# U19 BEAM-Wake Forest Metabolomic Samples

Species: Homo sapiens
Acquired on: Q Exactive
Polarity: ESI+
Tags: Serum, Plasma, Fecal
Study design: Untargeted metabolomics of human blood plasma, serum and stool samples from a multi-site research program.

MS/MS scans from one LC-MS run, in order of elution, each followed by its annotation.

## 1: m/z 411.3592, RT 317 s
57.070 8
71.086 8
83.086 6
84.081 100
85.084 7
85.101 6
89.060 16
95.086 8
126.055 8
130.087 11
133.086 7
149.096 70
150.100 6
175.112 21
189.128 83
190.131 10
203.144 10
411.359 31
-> Tentative: FA 18:1 amide of lysine (C24H46N2O3, [M+H]+).
Peak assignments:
  71.086 C5H11+
  83.086 C6H11+
  84.081 C5H10N+
  85.101 C6H13+
  95.086 C7H11+
  130.087 C6H12NO2+
  149.096 C10H13O+
  175.112 C12H15O+
  189.128 C13H17O+
  203.144 C14H19O+
  411.359 C24H47N2O3+ (precursor)

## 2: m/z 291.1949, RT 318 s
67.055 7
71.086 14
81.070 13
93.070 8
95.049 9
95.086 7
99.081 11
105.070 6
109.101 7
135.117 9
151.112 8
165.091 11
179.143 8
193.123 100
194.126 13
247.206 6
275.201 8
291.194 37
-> Composition C18H27O3+; not identified further. (p = 0.99).
Peak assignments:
  67.055 C5H7+
  71.086 C5H11+
  81.070 C6H9+
  93.070 C7H9+
  95.049 C6H7O+
  95.086 C7H11+
  99.081 C6H11O+
  105.070 C8H9+
  109.101 C8H13+
  135.117 C10H15+
  151.112 C10H15O+
  165.091 C10H13O2+
  179.143 C12H19O+
  193.123 C12H17O2+ (C6H10O lost)
  247.206 C17H27O+ (CO2 lost)
  291.194 C18H27O3+ (precursor)

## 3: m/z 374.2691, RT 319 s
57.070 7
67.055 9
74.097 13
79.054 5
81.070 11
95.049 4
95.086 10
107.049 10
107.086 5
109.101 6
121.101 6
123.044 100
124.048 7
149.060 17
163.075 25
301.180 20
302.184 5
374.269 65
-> Composition C23H36NO3+; not identified further. Class: Phenols. (p = 1.00).
Peak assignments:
  57.070 C4H9+
  67.055 C5H7+
  74.097 C4H12N+
  79.054 C6H7+
  81.070 C6H9+
  95.049 C6H7O+
  95.086 C7H11+
  107.049 C7H7O+
  107.086 C8H11+
  109.101 C8H13+
  121.101 C9H13+
  123.044 C7H7O2+
  149.060 C9H9O2+
  163.075 C10H11O2+
  301.180 C19H25O3+ (C4H11N lost)
  374.269 C23H36NO3+ (precursor)

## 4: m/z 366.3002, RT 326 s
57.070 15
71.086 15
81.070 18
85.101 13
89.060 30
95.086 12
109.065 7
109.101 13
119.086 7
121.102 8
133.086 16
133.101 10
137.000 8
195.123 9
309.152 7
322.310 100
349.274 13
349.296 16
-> Composition C22H40NO3+; not identified further. (p = 0.99).
Peak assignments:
  57.070 C4H9+
  71.086 C5H11+
  81.070 C6H9+
  85.101 C6H13+
  95.086 C7H11+
  109.065 C7H9O+
  109.101 C8H13+
  119.086 C9H11+
  121.102 C9H13+
  133.101 C10H13+
  322.310 C21H40NO+ (CO2 lost)
  349.274 C22H37O3+ (NH3 lost)

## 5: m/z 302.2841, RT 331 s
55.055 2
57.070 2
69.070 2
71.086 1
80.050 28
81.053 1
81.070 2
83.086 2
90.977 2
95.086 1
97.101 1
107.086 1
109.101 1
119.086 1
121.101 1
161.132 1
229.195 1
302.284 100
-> Composition C21H36N+; not identified further. (p = 1.00).
Peak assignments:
  55.055 C4H7+
  57.070 C4H9+
  69.070 C5H9+
  80.050 C5H6N+
  81.070 C6H9+
  83.086 C6H11+
  95.086 C7H11+
  121.101 C9H13+
  302.284 C21H36N+ (precursor)

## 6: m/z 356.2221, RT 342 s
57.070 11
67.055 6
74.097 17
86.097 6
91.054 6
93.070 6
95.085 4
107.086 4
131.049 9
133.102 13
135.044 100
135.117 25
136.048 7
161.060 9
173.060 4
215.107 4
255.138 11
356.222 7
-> Composition C22H30NO3+; not identified further. Class: Benzodioxoles. (p = 1.00).
Peak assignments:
  57.070 C4H9+
  67.055 C5H7+
  74.097 C4H12N+
  86.097 C5H12N+
  91.054 C7H7+
  93.070 C7H9+
  107.086 C8H11+
  131.049 C9H7O+
  133.102 C10H13+
  135.044 C8H7O2+
  135.117 C10H15+
  161.060 C10H9O2+
  215.107 C14H15O2+
  255.138 C17H19O2+
  356.222 C22H30NO3+ (precursor)

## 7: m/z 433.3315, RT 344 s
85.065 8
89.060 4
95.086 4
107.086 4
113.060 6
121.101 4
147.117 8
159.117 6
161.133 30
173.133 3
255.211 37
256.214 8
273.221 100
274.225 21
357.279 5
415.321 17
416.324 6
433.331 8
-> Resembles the [M+H]+ spectrum of Tigogenin (CC1CCC2(OC1)OC1CC3C4CCC5CC(O)CCC5(C)C4CCC3(C)C1C2C, m/z 417.3363); the precursor differs by +O. Formula C27H44O4, [M+H]+. Treat the relationship as a lead only.
Peak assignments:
  85.065 C5H9O+
  95.086 C7H11+
  107.086 C8H11+
  121.101 C9H13+
  147.117 C11H15+
  159.117 C12H15+
  161.133 C12H17+
  173.133 C13H17+
  255.211 C19H27+
  273.221 C19H29O+
  433.331 C27H45O4+ (precursor)

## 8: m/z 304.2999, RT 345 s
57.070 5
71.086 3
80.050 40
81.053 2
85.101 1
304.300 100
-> Composition C21H38N+; not identified further. Class: Pyridines and derivatives. (p = 1.00).
Peak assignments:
  57.070 C4H9+
  71.086 C5H11+
  80.050 C5H6N+
  304.300 C21H38N+ (precursor)

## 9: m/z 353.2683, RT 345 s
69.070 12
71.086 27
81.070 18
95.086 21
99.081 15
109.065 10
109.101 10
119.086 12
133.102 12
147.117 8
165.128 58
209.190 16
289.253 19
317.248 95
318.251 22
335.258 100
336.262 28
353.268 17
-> Likely formula C21H36O4 ([M+H]+, ion C21H37O4+). (p = 0.92).
Peak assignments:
  69.070 C5H9+
  71.086 C5H11+
  81.070 C6H9+
  95.086 C7H11+
  99.081 C6H11O+
  109.065 C7H9O+
  109.101 C8H13+
  119.086 C9H11+
  133.102 C10H13+
  147.117 C11H15+
  165.128 C11H17O+
  209.190 C14H25O+
  289.253 C20H33O+ (CH2O2 + H2O lost)
  317.248 C21H33O2+ (2 H2O lost)
  335.258 C21H35O3+ (H2O lost)
  353.268 C21H37O4+ (precursor)

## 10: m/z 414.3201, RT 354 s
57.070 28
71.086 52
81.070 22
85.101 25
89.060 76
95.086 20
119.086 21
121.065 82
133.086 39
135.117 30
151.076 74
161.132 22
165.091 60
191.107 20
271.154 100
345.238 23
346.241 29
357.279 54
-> Likely formula C23H40O5 ([M+NH4]+, ion C23H44NO5+). (p = 0.91).
Peak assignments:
  57.070 C4H9+
  71.086 C5H11+
  81.070 C6H9+
  85.101 C6H13+
  95.086 C7H11+
  119.086 C9H11+
  121.065 C8H9O+
  135.117 C10H15+
  151.076 C9H11O2+
  161.132 C12H17+
  165.091 C10H13O2+
  191.107 C12H15O2+
  271.154 C14H23O5+
Candidates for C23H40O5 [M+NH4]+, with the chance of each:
  CCCCCCC(C)(C)c1ccc(OCCOCCOCCOCCO)cc1 0.30
  nonoxynol 4, CCCCCCCCCc1ccc(OCCOCCOCCOCCO)cc1 0.19
  none of these 0.51

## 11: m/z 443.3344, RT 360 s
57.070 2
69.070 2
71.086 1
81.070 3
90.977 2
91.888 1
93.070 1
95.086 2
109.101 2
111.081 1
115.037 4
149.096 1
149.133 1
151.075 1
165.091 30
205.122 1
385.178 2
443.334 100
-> Likely formula C23H48O6 ([M+Na]+, ion C23H48NaO6+). Another ion of the same compound would help confirm this. (p = 0.92).
Peak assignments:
  57.070 C4H9+
  69.070 C5H9+
  81.070 C6H9+
  95.086 C7H11+
  109.101 C8H13+
  115.037 C3H8NaO3+
  149.096 C10H13O+
  165.091 C10H13O2+
  443.334 C23H48NaO6+ (precursor)

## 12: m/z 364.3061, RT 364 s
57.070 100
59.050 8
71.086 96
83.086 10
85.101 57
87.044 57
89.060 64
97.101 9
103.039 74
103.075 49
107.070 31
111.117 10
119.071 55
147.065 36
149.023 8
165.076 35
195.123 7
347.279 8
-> Likely formula C19H38O5 ([M+NH4]+, ion C19H42NO5+). (p = 0.95).
Peak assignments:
  57.070 C4H9+
  59.050 C3H7O+
  71.086 C5H11+
  83.086 C6H11+
  85.101 C6H13+
  87.044 C4H7O2+
  97.101 C7H13+
  103.039 C4H7O3+
  103.075 C5H11O2+
  107.070 C4H11O3+
  111.117 C8H15+
  119.071 C5H11O3+
  147.065 C6H11O4+
  165.076 C6H13O5+
  195.123 C8H19O5+
  347.279 C19H39O5+ (NH3 lost)
Candidates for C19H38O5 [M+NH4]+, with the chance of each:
  2-[2-(2-tridecoxyethoxy)ethoxy]acetic acid, CCCCCCCCCCCCCOCCOCCOCC(=O)O 0.36
  none of these 0.64

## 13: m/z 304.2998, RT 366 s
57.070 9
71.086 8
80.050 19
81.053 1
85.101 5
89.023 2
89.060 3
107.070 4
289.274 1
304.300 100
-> [M]+ of C21H38N: Cetylpyridinium, CCCCCCCCCCCCCCCC[n+]1ccccc1, or an isomer much like it. Class: Pyridines and derivatives. (p = 0.91).
Peak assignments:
  57.070 C4H9+
  71.086 C5H11+
  80.050 C5H6N+
  85.101 C6H13+
  304.300 C21H38N+ (precursor)
Candidates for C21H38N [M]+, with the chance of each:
  Cetylpyridinium, CCCCCCCCCCCCCCCC[n+]1ccccc1 0.91
  none of these 0.09

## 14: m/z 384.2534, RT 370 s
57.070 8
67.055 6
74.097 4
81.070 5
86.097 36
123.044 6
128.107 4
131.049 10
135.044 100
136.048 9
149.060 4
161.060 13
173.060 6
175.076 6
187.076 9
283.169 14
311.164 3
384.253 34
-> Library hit: guineensine; C24H33NO3; [M+H]+; CC(C)CNC(=O)C=CC=CCCCCCCC=Cc1ccc2c(c1)OCO2. Chain, branch and double-bond positions are not determined.
Peak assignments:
  57.070 C4H9+
  67.055 C5H7+
  74.097 C4H12N+
  81.070 C6H9+
  86.097 C5H12N+
  123.044 C7H7O2+
  128.107 C7H14NO+
  131.049 C9H7O+
  135.044 C8H7O2+
  149.060 C9H9O2+
  161.060 C10H9O2+
  173.060 C11H9O2+
  175.076 C11H11O2+
  187.076 C12H11O2+
  283.169 C19H23O2+
  311.164 C20H23O3+ (C4H11N lost)
  384.253 C24H34NO3+ (precursor)

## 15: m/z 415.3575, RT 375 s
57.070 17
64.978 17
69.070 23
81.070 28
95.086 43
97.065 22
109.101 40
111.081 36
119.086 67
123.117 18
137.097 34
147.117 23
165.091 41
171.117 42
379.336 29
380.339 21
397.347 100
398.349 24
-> Composition C28H47O2+; not identified further. (p = 1.00).
Peak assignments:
  57.070 C4H9+
  69.070 C5H9+
  81.070 C6H9+
  95.086 C7H11+
  97.065 C6H9O+
  109.101 C8H13+
  111.081 C7H11O+
  119.086 C9H11+
  123.117 C9H15+
  137.097 C9H13O+
  147.117 C11H15+
  165.091 C10H13O2+
  171.117 C13H15+
  379.336 C28H43+ (2 H2O lost)
  397.347 C28H45O+ (H2O lost)

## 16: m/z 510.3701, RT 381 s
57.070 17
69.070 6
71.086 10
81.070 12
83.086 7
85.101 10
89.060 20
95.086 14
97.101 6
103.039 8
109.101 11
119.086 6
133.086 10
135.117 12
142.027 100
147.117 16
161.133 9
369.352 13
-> C29H52NO4P, [M+H]+: CC(C)CCCC(C)C1CCC2C3CC=C4CC(OP(=O)(O)OCCN)CCC4(C)C3CCC12C or an isomer (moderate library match).
Peak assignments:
  69.070 C5H9+
  71.086 C5H11+
  81.070 C6H9+
  83.086 C6H11+
  95.086 C7H11+
  97.101 C7H13+
  109.101 C8H13+
  119.086 C9H11+
  135.117 C10H15+
  142.027 C2H9NO4P+
  147.117 C11H15+
  161.133 C12H17+
  369.352 C27H45+

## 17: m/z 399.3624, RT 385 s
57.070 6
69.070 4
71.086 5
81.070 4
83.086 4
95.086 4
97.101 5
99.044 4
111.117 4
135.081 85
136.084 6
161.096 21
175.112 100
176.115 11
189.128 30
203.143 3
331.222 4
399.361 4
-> Composition C28H47O+; not identified further. (p = 0.96).
Peak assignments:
  57.070 C4H9+
  71.086 C5H11+
  95.086 C7H11+
  97.101 C7H13+
  111.117 C8H15+
  135.081 C9H11O+
  161.096 C11H13O+
  175.112 C12H15O+
  189.128 C13H17O+
  399.361 C28H47O+ (precursor)
Candidates, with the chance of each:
  CC(=CCCC1(C)CCc2ccc(C)c(C)c2O1)CCCC(C)CCCC(C)C as [M+H]+ 0.15
  Beta-tocopherol, Cc1cc(O)c(C)c2c1OC(C)(CCCC(C)CCCC(C)CCCC(C)C)CC2 as [M+H-H2O]+ 0.04
  none of these 0.81

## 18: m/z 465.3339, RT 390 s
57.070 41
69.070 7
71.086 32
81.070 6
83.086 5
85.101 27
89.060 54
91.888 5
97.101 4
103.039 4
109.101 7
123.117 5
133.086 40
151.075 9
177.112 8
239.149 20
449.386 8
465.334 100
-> Composition C29H46NaO3+; not identified further. Another ion of the same compound would help confirm this. (p = 0.96).
Peak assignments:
  57.070 C4H9+
  69.070 C5H9+
  71.086 C5H11+
  81.070 C6H9+
  83.086 C6H11+
  85.101 C6H13+
  97.101 C7H13+
  103.039 C4H7O3+
  109.101 C8H13+
  123.117 C9H15+
  151.075 C9H11O2+
  465.334 C29H46NaO3+ (precursor)

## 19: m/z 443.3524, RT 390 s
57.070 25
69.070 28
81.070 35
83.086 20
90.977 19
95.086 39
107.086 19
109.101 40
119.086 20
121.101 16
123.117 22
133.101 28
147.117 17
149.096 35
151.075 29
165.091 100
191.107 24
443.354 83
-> Composition C29H47O3+; not identified further. (p = 0.99).
Peak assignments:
  57.070 C4H9+
  69.070 C5H9+
  81.070 C6H9+
  83.086 C6H11+
  95.086 C7H11+
  107.086 C8H11+
  109.101 C8H13+
  119.086 C9H11+
  121.101 C9H13+
  123.117 C9H15+
  133.101 C10H13+
  147.117 C11H15+
  149.096 C10H13O+
  151.075 C9H11O2+
  165.091 C10H13O2+
  191.107 C12H15O2+
  443.354 C29H47O3+ (precursor)

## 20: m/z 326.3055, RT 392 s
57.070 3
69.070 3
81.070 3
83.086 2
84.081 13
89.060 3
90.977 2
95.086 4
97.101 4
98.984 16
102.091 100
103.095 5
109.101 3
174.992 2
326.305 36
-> Composition C20H40NO2+; not identified further. (p = 1.00).
Peak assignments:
  84.081 C5H10N+
  102.091 C5H12NO+
  326.305 C20H40NO2+ (precursor)

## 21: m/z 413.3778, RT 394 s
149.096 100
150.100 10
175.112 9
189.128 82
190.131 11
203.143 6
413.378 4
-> Composition C29H49O+; not identified further. (p = 1.00).
Peak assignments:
  149.096 C10H13O+
  175.112 C12H15O+
  189.128 C13H17O+
  203.143 C14H19O+
  413.378 C29H49O+ (precursor)

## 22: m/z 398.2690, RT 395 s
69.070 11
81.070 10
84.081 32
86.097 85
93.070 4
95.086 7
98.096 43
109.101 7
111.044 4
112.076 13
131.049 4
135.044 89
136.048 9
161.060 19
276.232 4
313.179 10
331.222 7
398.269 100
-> Likely formula C25H35NO3 ([M+H]+, ion C25H36NO3+). Class: Benzodioxoles. (p = 0.97).
Peak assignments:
  69.070 C5H9+
  81.070 C6H9+
  84.081 C5H10N+
  86.097 C5H12N+
  93.070 C7H9+
  95.086 C7H11+
  98.096 C6H12N+
  109.101 C8H13+
  111.044 C6H7O2+
  112.076 C6H10NO+
  131.049 C9H7O+
  135.044 C8H7O2+
  161.060 C10H9O2+
  276.232 C18H30NO+
  313.179 C20H25O3+ (C5H11N lost)
  398.269 C25H36NO3+ (precursor)
Candidates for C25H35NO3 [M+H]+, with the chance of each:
  O=C(C=CCCCCCCCCC=Cc1ccc2c(c1)OCO2)N1CCCCC1 0.48
  none of these 0.52

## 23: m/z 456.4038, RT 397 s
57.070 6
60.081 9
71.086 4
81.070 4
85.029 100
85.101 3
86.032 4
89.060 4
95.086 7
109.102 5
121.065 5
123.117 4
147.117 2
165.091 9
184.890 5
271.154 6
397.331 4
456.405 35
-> CAR 20:0, C27H53NO4, [M+H]+; acylcarnitine by its class-specific fragments.
Peak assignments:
  57.070 C4H9+
  60.081 C3H10N+
  81.070 C6H9+
  85.029 C4H5O2+
  95.086 C7H11+
  109.102 C8H13+
  121.065 C8H9O+
  123.117 C9H15+
  165.091 C10H13O2+
  397.331 C24H45O4+ (C3H9N lost)
  456.405 C27H54NO4+ (precursor)

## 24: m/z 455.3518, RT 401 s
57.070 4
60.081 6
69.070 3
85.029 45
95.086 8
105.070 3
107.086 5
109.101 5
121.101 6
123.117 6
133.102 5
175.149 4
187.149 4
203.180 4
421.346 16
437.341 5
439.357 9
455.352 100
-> Composition C30H47O3+; not identified further. Class: Prenol lipids. (p = 1.00).
Peak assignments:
  57.070 C4H9+
  69.070 C5H9+
  85.029 C4H5O2+
  95.086 C7H11+
  105.070 C8H9+
  107.086 C8H11+
  109.101 C8H13+
  121.101 C9H13+
  123.117 C9H15+
  133.102 C10H13+
  175.149 C13H19+
  187.149 C14H19+
  203.180 C15H23+
  437.341 C30H45O2+ (H2O lost)
  455.352 C30H47O3+ (precursor)

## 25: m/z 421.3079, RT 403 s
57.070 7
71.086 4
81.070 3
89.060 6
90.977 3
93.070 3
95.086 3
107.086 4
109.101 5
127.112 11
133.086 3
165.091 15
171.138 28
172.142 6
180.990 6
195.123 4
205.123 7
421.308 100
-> Composition C27H42NaO2+; not identified further. Class: Steroids and steroid derivatives. Another ion of the same compound would help confirm this. (p = 0.97).
Peak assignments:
  57.070 C4H9+
  71.086 C5H11+
  81.070 C6H9+
  93.070 C7H9+
  95.086 C7H11+
  107.086 C8H11+
  109.101 C8H13+
  127.112 C8H15O+
  165.091 C10H13O2+
  171.138 C10H19O2+
  205.123 C13H17O2+
  421.308 C27H42NaO2+ (precursor)

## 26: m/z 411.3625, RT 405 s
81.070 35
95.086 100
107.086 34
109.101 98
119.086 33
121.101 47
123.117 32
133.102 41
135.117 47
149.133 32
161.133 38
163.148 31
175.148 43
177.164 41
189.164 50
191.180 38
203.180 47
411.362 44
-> Level 3: related to the [M+H-H2O]+ ion of Beta-Boswellic acid, CC1CCC2(C)CCC3(C)C(=CCC4C5(C)CCC(O)C(C)(C(=O)O)C5CCC43C)C2C1C, with -CO (-27.9949 Da). That gives C29H47O+. The scaffold is a hypothesis.
Peak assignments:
  81.070 C6H9+
  95.086 C7H11+
  107.086 C8H11+
  109.101 C8H13+
  119.086 C9H11+
  121.101 C9H13+
  123.117 C9H15+
  133.102 C10H13+
  135.117 C10H15+
  149.133 C11H17+
  161.133 C12H17+
  163.148 C12H19+
  175.148 C13H19+
  177.164 C13H21+
  189.164 C14H21+
  191.180 C14H23+
  203.180 C15H23+
  411.362 C29H47O+ (precursor)

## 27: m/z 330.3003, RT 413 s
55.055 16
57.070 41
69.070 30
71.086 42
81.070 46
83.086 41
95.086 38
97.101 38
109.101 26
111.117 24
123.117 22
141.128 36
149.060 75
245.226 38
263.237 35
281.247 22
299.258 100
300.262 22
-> Composition C19H40NO3+; not identified further. (p = 1.00).
Peak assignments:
  55.055 C4H7+
  57.070 C4H9+
  69.070 C5H9+
  71.086 C5H11+
  81.070 C6H9+
  83.086 C6H11+
  95.086 C7H11+
  97.101 C7H13+
  109.101 C8H13+
  111.117 C8H15+
  123.117 C9H15+
  141.128 C9H17O+
  245.226 C18H29+ (CH11NO3 lost)
  263.237 C18H31O+ (CH9NO2 lost)
  281.247 C18H33O2+ (CH7NO lost)
  299.258 C18H35O3+ (CH5N lost)

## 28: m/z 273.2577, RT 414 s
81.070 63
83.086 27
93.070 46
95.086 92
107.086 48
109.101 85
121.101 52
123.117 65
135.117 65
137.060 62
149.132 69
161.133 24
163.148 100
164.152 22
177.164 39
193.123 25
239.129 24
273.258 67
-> Composition C20H33+; not identified further. (p = 1.00).
Peak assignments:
  81.070 C6H9+
  83.086 C6H11+
  93.070 C7H9+
  95.086 C7H11+
  107.086 C8H11+
  109.101 C8H13+
  121.101 C9H13+
  123.117 C9H15+
  135.117 C10H15+
  149.132 C11H17+
  161.133 C12H17+
  163.148 C12H19+
  177.164 C13H21+ (C7H12 lost)
  273.258 C20H33+ (precursor)

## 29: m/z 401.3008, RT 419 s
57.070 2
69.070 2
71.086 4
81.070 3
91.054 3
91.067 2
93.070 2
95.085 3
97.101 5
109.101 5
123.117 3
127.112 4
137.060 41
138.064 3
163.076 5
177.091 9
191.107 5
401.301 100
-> Level 4: C21H41N2O5+.
Peak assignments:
  57.070 C4H9+
  69.070 C5H9+
  71.086 C5H11+
  81.070 C6H9+
  91.054 C7H7+
  93.070 C7H9+
  95.085 C7H11+
  97.101 C7H13+
  109.101 C8H13+
  123.117 C9H15+
  127.112 C8H15O+
  137.060 C8H9O2+
  163.076 C10H11O2+
  177.091 C11H13O2+
  191.107 C12H15O2+
  401.301 C21H41N2O5+ (precursor)
